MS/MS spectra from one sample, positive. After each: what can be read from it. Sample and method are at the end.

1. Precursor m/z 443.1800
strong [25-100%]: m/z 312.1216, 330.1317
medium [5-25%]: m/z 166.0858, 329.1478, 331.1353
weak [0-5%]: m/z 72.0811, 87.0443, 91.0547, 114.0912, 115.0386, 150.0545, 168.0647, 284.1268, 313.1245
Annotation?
Unassigned. Elutes at 8.8 min.

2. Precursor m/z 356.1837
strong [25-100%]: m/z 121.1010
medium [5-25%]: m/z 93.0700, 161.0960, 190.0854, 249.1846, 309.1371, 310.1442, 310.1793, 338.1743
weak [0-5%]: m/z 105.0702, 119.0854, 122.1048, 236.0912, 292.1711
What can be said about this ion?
Composition C21H26NO4+; not identified further. Confidence 1.00. Elutes at 8.8 min.
Peak formulas, by exact mass: 338.1743 C21H24NO3+ loss of H2O | 310.1793 C20H24NO2+ loss of CH2O2 | 310.1442 C19H20NO3+ loss of C2H6O | 236.0912 C12H14NO4+ | 190.0854 C11H12NO2+ | 161.0960 C11H13O+ | 121.1010 C9H13+ | 93.0700 C7H9+

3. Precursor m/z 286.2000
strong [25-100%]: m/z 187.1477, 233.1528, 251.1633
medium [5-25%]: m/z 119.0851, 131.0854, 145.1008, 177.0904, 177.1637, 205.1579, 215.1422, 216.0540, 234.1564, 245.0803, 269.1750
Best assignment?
Ion C15H28NO4+, likely [M+NH4]+ of C15H24O4; structure open. Likely class: Prenol lipids. Confidence 0.93. Elutes at 8.8 min.
Peak formulas, by exact mass: 269.1750 C15H25O4+ loss of NH3 | 251.1633 C15H23O3+ loss of H2O + NH3 | 233.1528 C15H21O2+ loss of 2 H2O + NH3 | 215.1422 C15H19O+ loss of H9NO3 | 205.1579 C14H21O+ loss of CH7NO3 | 187.1477 C14H19+ loss of CH9NO4 | 177.1637 C13H21+ | 145.1008 C11H13+ | 131.0854 C10H11+ | 119.0851 C9H11+

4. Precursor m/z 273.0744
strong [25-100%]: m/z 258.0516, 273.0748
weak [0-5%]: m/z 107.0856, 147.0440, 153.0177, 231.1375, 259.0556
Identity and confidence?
Ion C15H13O5+, likely [M+H]+ of C15H12O5; structure open. Confidence 0.98. Elutes at 8.8 min.
Peak formulas, by exact mass: 273.0748 precursor | 258.0516 C14H10O5+• | 153.0177 C7H5O4+ | 147.0440 C9H7O2+

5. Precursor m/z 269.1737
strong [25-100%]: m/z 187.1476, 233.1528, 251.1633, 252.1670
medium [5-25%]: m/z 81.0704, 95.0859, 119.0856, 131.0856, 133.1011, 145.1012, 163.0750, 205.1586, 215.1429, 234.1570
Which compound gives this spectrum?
Ion C15H25O4+, likely [M+H]+ of C15H24O4; structure open. Confidence 0.75. Elutes at 8.8 min.
Peak formulas, by exact mass: 251.1633 C15H23O3+ loss of H2O | 233.1528 C15H21O2+ loss of 2 H2O | 215.1429 C15H19O+ loss of 3 H2O | 205.1586 C14H21O+ loss of CH2O2 + H2O | 187.1476 C14H19+ loss of CH6O4 | 145.1012 C11H13+ | 133.1011 C10H13+ | 131.0856 C10H11+ | 119.0856 C9H11+ | 95.0859 C7H11+ | 81.0704 C6H9+

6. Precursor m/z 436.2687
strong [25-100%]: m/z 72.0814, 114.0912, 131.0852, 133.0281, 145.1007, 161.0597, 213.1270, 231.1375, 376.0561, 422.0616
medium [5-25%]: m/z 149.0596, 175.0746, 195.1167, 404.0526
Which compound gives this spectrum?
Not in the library, but it fragments like Berkedrimane B (CC(=O)NC(C(=O)OC1CCC(C)(C)C2CC=C3C(=O)OCC3(O)C12C)C(C)C) offset by +28.0313 = +C2H4. So [M+H]+ of C24H37NO6. The link is tentative. Elutes at 8.8 min.
Peak formulas, by exact mass: 231.1375 C15H19O2+ | 213.1270 C15H17O+ | 195.1167 C15H15+ | 175.0746 C11H11O2+ | 161.0597 C10H9O2+ | 149.0596 C9H9O2+ | 145.1007 C11H13+ | 133.0281 C8H5O2+ | 131.0852 C10H11+ | 114.0912 C6H12NO+ | 72.0814 C4H10N+

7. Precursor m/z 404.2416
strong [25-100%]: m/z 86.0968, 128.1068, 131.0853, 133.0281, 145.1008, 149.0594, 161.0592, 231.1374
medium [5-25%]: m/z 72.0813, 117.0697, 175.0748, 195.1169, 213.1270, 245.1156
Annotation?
Level 3: related to the [M+H-H2O]+ ion of Berkedrimane B, CC(=O)NC(C(=O)OC1CCC(C)(C)C2CC=C3C(=O)OCC3(O)C12C)C(C)C, with +CH2 (+14.0157 Da). That gives C23H34NO5+. Most simply one more CH2 (methylated form or homolog), position undetermined. The link is tentative. Elutes at 8.8 min.
Peak formulas, by exact mass: 231.1374 C15H19O2+ | 213.1270 C15H17O+ | 195.1169 C15H15+ | 175.0748 C11H11O2+ | 161.0592 C10H9O2+ | 149.0594 C9H9O2+ | 145.1008 C11H13+ | 133.0281 C8H5O2+ | 131.0853 C10H11+ | 128.1068 C7H14NO+ | 117.0697 C9H9+ | 86.0968 C5H12N+ | 72.0813 C4H10N+

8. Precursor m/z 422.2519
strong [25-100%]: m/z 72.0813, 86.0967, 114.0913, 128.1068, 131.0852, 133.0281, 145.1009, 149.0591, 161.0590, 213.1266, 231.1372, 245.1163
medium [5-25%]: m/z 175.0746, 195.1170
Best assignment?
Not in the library, but it fragments like Berkedrimane B (CC(=O)NC(C(=O)OC1CCC(C)(C)C2CC=C3C(=O)OCC3(O)C12C)C(C)C) offset by +14.0157 = +CH2. Likely C23H35NO6, observed as [M+H]+. The scaffold is a hypothesis. Elutes at 8.8 min.
Peak formulas, by exact mass: 231.1372 C15H19O2+ | 213.1266 C15H17O+ | 195.1170 C15H15+ | 175.0746 C11H11O2+ | 161.0590 C10H9O2+ | 149.0591 C9H9O2+ | 145.1009 C11H13+ | 133.0281 C8H5O2+ | 131.0852 C10H11+ | 128.1068 C7H14NO+ | 114.0913 C6H12NO+ | 86.0967 C5H12N+ | 72.0813 C4H10N+

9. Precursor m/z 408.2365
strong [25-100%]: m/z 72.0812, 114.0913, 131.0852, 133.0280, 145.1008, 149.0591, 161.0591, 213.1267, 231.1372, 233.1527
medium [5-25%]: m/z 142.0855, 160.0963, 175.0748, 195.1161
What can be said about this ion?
Composition C22H34NO6+; not identified further. Likely class: Naphthofurans. Confidence 1.00. Elutes at 8.8 min.
Peak formulas, by exact mass: 233.1527 C15H21O2+ | 231.1372 C15H19O2+ | 213.1267 C15H17O+ | 195.1161 C15H15+ | 175.0748 C11H11O2+ | 161.0591 C10H9O2+ | 160.0963 C7H14NO3+ | 149.0591 C9H9O2+ | 145.1008 C11H13+ | 142.0855 C7H12NO2+ | 133.0280 C8H5O2+ | 131.0852 C10H11+ | 114.0913 C6H12NO+ | 72.0812 C4H10N+

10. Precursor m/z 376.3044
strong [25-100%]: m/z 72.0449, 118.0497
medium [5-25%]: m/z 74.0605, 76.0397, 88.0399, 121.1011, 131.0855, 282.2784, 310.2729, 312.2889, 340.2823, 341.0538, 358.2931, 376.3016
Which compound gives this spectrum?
Ion C20H42NO5+, likely [M+H]+ of C20H41NO5; structure open. Likely class: Carboxylic acids and derivatives. Confidence 0.98. Elutes at 8.8 min.
Peak formulas, by exact mass: 376.3016 precursor | 312.2889 C19H38NO2+ loss of CH2O2 + H2O | 310.2729 C19H36NO2+ loss of CH6O3 | 282.2784 C18H36NO+ loss of C2H6O4 | 131.0855 C10H11+ | 121.1011 C9H13+ | 118.0497 C4H8NO3+ | 88.0399 C3H6NO2+ | 76.0397 C2H6NO2+ | 74.0605 C3H8NO+ | 72.0449 C3H6NO+
Possible structures for C20H41NO5 [M+H]+ (probability): CCCCCCCCCCCCCCC(O)C(O)C(CO)NCC(=O)O (in silico) 0.19 | other 0.81

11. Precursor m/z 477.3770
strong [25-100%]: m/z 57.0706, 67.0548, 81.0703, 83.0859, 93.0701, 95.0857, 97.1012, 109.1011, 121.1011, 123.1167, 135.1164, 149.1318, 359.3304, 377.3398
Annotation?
Ion C26H53O7+, likely [M+H]+ of C26H52O7; structure open. Confidence 0.92. Elutes at 8.8 min.
Peak formulas, by exact mass: 377.3398 C25H45O2+ | 359.3304 C25H43O+ | 149.1318 C11H17+ | 135.1164 C10H15+ | 123.1167 C9H15+ | 121.1011 C9H13+ | 109.1011 C8H13+ | 97.1012 C7H13+ | 95.0857 C7H11+ | 93.0701 C7H9+ | 83.0859 C6H11+ | 81.0703 C6H9+ | 67.0548 C5H7+ | 57.0706 C4H9+

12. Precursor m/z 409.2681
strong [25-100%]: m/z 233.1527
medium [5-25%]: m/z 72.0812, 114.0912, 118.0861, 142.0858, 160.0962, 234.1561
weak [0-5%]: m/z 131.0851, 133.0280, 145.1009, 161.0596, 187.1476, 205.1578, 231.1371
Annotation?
Composition C22H37N2O5+; not identified further. Confidence 1.00. Elutes at 8.8 min.
Peak formulas, by exact mass: 233.1527 C15H21O2+ | 231.1371 C15H19O2+ | 160.0962 C7H14NO3+ | 142.0858 C7H12NO2+ | 131.0851 C10H11+ | 118.0861 C5H12NO2+ | 114.0912 C6H12NO+ | 72.0812 C4H10N+

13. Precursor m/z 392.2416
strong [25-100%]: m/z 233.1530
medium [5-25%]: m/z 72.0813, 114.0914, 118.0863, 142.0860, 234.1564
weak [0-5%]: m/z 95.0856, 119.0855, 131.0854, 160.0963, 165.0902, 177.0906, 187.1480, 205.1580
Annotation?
Composition C22H34NO5+; not identified further. Likely class: Naphthofurans. Confidence 1.00. Elutes at 8.9 min.
Peak formulas, by exact mass: 233.1530 C15H21O2+ | 160.0963 C7H14NO3+ | 142.0860 C7H12NO2+ | 118.0863 C5H12NO2+ | 114.0914 C6H12NO+ | 72.0813 C4H10N+

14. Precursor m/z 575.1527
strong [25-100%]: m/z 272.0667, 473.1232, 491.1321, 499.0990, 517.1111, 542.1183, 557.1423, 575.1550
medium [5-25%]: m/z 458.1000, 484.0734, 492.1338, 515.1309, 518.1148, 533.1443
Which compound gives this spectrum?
Ion C31H27O11+, likely [M+H]+ of C31H26O11; structure open. Likely class: Naphthopyrans. Confidence 0.98. Elutes at 8.9 min.
Peak formulas, by exact mass: 575.1550 precursor | 557.1423 C31H25O10+ loss of H2O | 542.1183 C30H22O10+• | 533.1443 C29H25O10+ loss of C2H2O | 517.1111 C28H21O10+ loss of C3H6O | 515.1309 C29H23O9+ loss of C2H4O2 | 491.1321 C27H23O9+ loss of C4H4O2 | 473.1232 C27H21O8+ | 458.1000 C26H18O8+• | 272.0667 C15H12O5+•
Possible structures for C31H26O11 [M+H]+ (probability): COc1cc(OC)c2c(O)c3c(c(-c4c(O)cc5cc(O)c6c(=O)cc(C)oc6c5c4OC)c2c1)OC(C)(O)CC3=O 0.06 | Aurasperone F, COc1cc(OC)c2c(O)c3c(=O)cc(C)oc3c(-c3c(O)cc4cc5c(c(O)c4c3OC)C(=O)CC(C)(O)O5)c2c1 0.05 | other 0.89

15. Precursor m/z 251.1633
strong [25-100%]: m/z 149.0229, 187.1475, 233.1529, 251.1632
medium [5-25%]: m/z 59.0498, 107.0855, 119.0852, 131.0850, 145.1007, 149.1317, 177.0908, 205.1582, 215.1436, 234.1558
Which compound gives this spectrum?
Ion C15H23O3+, likely [M+H]+ of C15H22O3; structure open. Likely class: Prenol lipids. Confidence 0.93. Elutes at 8.9 min.
Peak formulas, by exact mass: 251.1632 precursor | 233.1529 C15H21O2+ loss of H2O | 215.1436 C15H19O+ loss of 2 H2O | 205.1582 C14H21O+ loss of CH2O2 | 187.1475 C14H19+ loss of CH2O2 + H2O | 177.0908 C11H13O2+ loss of C4H10O | 149.1317 C11H17+ | 145.1007 C11H13+ | 131.0850 C10H11+ | 119.0852 C9H11+ | 107.0855 C8H11+ | 59.0498 C3H7O+

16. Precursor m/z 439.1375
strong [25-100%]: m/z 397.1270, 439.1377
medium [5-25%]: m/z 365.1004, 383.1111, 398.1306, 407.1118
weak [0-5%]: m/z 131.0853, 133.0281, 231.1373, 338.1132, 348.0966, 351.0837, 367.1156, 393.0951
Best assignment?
Composition C24H23O8+; not identified further. Likely class: Coumarins and derivatives. Confidence 1.00. Elutes at 8.9 min.
Peak formulas, by exact mass: 439.1377 precursor | 407.1118 C23H19O7+ loss of CH4O | 397.1270 C22H21O7+ loss of C2H2O | 383.1111 C21H19O7+ loss of C3H4O | 367.1156 C21H19O6+ loss of C3H4O2 | 365.1004 C21H17O6+ loss of C3H6O2

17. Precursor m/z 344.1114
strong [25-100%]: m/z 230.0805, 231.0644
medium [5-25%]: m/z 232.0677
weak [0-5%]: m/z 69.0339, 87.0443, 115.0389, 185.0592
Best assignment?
Ion C18H18NO6+, likely [M+H]+ of C18H17NO6; structure open. Likely class: Pyrans. Confidence 0.93. Elutes at 8.9 min.
Peak formulas, by exact mass: 231.0644 C13H11O4+ | 230.0805 C13H12NO3+
Possible structures for C18H17NO6 [M+H]+ (probability): Pestalamide A, CC(CC(=O)NC(=O)c1coc(Cc2ccccc2)cc1=O)C(=O)O 0.52 | CC(CC(=O)O)C(=O)NC(=O)c1coc(Cc2ccccc2)cc1=O (in silico) 0.03 | other 0.45

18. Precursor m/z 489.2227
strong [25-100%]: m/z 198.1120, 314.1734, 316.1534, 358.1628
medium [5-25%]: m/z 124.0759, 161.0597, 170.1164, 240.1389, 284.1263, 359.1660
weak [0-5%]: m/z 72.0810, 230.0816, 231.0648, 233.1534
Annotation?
No confident match or formula. Elutes at 8.9 min.

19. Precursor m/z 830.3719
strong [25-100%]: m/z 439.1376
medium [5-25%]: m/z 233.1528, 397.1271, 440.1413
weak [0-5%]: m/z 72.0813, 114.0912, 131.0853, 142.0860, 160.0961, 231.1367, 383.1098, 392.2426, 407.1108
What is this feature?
Not annotated. Elutes at 8.9 min.

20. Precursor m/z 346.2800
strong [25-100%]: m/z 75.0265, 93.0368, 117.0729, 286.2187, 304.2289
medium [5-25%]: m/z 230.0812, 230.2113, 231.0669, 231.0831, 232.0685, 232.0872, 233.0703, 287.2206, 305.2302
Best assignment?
No confident match or formula. Elutes at 8.9 min.

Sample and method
Organisms in the study include: Bacteria, Fungi
Acquired on: Q Exactive Plus
This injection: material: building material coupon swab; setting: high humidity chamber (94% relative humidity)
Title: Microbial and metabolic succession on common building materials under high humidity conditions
